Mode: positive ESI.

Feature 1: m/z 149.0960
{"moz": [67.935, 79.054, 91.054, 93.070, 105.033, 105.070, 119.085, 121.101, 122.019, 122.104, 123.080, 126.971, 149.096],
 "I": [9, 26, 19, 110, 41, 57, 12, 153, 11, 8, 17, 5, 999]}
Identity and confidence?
The ion is C10H13O+. Confidence 1.00. Eluted at 345 s.
Peaks:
79.054 C6H7+ (C4H6O lost)
91.054 C7H7+ (C3H6O lost)
93.070 C7H9+ (C3H4O lost)
105.033 C7H5O+ (C3H8 lost)
105.070 C8H9+ (C2H4O lost)
119.085 C9H11+ (CH2O lost)
121.101 C9H13+ (CO lost)
123.080 C8H11O+ (C2H2 lost)
149.096 C10H13O+ (precursor)

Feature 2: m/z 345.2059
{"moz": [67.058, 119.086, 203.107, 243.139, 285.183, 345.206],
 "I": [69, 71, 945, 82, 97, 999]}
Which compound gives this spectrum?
The ion is C21H29O4+. Confidence 0.97. Eluted at 340 s.
Peaks:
119.086 C9H11+
203.107 C13H15O2+
243.139 C16H19O2+
345.206 C21H29O4+ (precursor)

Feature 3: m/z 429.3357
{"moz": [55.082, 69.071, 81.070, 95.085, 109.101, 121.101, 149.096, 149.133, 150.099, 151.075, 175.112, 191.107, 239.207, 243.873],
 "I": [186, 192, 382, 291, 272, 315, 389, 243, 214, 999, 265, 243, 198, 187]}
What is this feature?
The ion is C28H45O3+. Confidence 0.94. Eluted at 359 s.
Peaks:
69.071 C5H9+
81.070 C6H9+
95.085 C7H11+
109.101 C8H13+
121.101 C9H13+
149.096 C10H13O+
149.133 C11H17+
151.075 C9H11O2+
175.112 C12H15O+
191.107 C12H15O2+

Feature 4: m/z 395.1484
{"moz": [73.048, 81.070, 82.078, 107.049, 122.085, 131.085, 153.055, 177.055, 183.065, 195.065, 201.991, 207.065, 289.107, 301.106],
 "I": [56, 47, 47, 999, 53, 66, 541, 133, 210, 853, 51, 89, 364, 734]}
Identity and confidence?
The ion is C23H23O6+. Confidence 1.00. Eluted at 336 s.
Peaks:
81.070 C6H9+
107.049 C7H7O+
131.085 C10H11+
153.055 C8H9O3+
177.055 C10H9O3+
183.065 C9H11O4+
195.065 C10H11O4+
207.065 C11H11O4+
289.107 C16H17O5+
301.106 C17H17O5+ (C6H6O lost)

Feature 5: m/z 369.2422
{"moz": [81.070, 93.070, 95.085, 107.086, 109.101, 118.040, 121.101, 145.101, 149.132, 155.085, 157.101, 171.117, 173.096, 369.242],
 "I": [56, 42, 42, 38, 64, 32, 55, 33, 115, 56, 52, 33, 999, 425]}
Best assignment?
Best ion formula, uncertain: C24H33O3+. Confidence 0.60. Eluted at 360 s.
Peaks:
81.070 C6H9+
93.070 C7H9+
95.085 C7H11+
109.101 C8H13+
121.101 C9H13+
149.132 C11H17+
155.085 C12H11+
157.101 C12H13+
173.096 C12H13O+
369.242 C24H33O3+ (precursor)

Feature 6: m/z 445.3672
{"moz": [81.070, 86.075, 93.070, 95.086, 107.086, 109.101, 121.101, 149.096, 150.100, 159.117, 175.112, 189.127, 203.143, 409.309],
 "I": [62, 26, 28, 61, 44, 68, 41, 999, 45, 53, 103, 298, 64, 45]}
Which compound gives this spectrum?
The ion is C29H49O3+. Likely class: Prenol lipids. Confidence 1.00. Eluted at 335 s.
Peaks:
81.070 C6H9+
95.086 C7H11+
107.086 C8H11+
109.101 C8H13+
121.101 C9H13+
149.096 C10H13O+
159.117 C12H15+
175.112 C12H15O+
189.127 C13H17O+
203.143 C14H19O+

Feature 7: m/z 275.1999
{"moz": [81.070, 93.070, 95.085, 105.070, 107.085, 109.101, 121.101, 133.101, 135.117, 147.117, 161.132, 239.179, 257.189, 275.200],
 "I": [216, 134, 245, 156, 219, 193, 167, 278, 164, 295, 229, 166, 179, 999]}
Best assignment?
The ion is C18H27O2+. Likely class: Fatty Acyls. Confidence 1.00. Eluted at 342 s.
Peaks:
81.070 C6H9+
93.070 C7H9+
95.085 C7H11+
105.070 C8H9+
107.085 C8H11+
109.101 C8H13+
121.101 C9H13+
133.101 C10H13+
135.117 C10H15+
147.117 C11H15+
161.132 C12H17+
239.179 C18H23+ (2 H2O lost)
257.189 C18H25O+ (H2O lost)
275.200 C18H27O2+ (precursor)

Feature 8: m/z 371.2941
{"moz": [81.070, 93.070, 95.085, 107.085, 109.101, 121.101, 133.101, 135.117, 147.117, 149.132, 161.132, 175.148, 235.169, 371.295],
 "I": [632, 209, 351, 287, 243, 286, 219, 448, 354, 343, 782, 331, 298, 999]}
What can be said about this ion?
The ion is C25H39O2+. Likely class: Steroids and steroid derivatives. Confidence 1.00. Eluted at 361 s.
Peaks:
81.070 C6H9+
93.070 C7H9+
95.085 C7H11+
107.085 C8H11+
109.101 C8H13+
121.101 C9H13+
133.101 C10H13+
135.117 C10H15+
147.117 C11H15+
149.132 C11H17+
161.132 C12H17+
175.148 C13H19+
235.169 C15H23O2+
371.295 C25H39O2+ (precursor)

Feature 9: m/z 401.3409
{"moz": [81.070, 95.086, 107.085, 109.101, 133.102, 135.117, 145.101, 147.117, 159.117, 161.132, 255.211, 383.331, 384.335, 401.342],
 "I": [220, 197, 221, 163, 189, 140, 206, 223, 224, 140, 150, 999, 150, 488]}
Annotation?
The ion is C27H45O2+. Confidence 1.00. Eluted at 356 s.
Peaks:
81.070 C6H9+
95.086 C7H11+
107.085 C8H11+
109.101 C8H13+
133.102 C10H13+
135.117 C10H15+
145.101 C11H13+
147.117 C11H15+
159.117 C12H15+
161.132 C12H17+
255.211 C19H27+
383.331 C27H43O+ (H2O lost)
401.342 C27H45O2+ (precursor)

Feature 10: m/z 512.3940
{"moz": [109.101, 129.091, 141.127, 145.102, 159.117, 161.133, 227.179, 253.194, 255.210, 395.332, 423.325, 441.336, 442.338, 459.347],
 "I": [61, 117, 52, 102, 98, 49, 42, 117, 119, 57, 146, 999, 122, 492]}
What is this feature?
Level 3: related to the [M+NH4]+ ion of trihydroxycholestanoic acid, CC(CCCC(C)C1CCC2C3C(O)CC4CC(O)CCC4(C)C3CC(O)C12C)C(=O)O, with +C2H4O (+44.0262 Da). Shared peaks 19, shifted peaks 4. Ion C29H54NO6+, neutral C29H50O6. Treat the relationship as a lead only. Eluted at 336 s.
Peaks:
109.101 C8H13+
141.127 C9H17O+
145.102 C11H13+
159.117 C12H15+
161.133 C12H17+
227.179 C17H23+
253.194 C19H25+
255.210 C19H27+
423.325 C29H43O2+ (H11NO4 lost)
441.336 C29H45O3+ (H9NO3 lost)
459.347 C29H47O4+ (2 H2O + NH3 lost)

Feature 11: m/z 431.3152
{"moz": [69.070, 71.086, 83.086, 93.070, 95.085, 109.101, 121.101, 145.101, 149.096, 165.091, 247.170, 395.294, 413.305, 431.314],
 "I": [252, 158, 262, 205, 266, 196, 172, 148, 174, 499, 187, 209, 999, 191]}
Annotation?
The ion is C27H43O4+. Confidence 0.98. Eluted at 353 s.
Peaks:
69.070 C5H9+
71.086 C5H11+
83.086 C6H11+
93.070 C7H9+
95.085 C7H11+
109.101 C8H13+
121.101 C9H13+
145.101 C11H13+
149.096 C10H13O+
165.091 C10H13O2+
247.170 C16H23O2+
395.294 C27H39O2+ (2 H2O lost)
413.305 C27H41O3+ (H2O lost)
431.314 C27H43O4+ (precursor)

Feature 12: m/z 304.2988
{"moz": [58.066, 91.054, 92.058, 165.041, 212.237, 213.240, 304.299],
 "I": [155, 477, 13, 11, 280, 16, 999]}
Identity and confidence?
[M]+ of C21H38N: Benzododecinium, CCCCCCCCCCCC[N+](C)(C)Cc1ccccc1, or an isomer much like it. Likely class: Benzene and substituted derivatives. Confidence 0.97. Eluted at 360 s.
Possible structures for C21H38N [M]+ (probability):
Benzododecinium, CCCCCCCCCCCC[N+](C)(C)Cc1ccccc1 (97%)
other (3%)
Peaks:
58.066 C3H8N+
91.054 C7H7+
212.237 C14H30N+ (C7H8 lost)
304.299 C21H38N+ (precursor)

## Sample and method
Species: Rattus norvegicus
Instrument: maXis
Preparation in this study: Fecal pellets (50 mg) extracted in 50% MeOH with bead homogenization, lyophilized and resuspended. Kinetex C18 UHPLC with a water/acetonitrile formic acid gradient, positive ESI, data-dependent MS/MS.
Method: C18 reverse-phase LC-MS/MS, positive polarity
Material: feces
Data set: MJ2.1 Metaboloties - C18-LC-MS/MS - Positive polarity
Keywords: MJ2.1 metabolites
Repository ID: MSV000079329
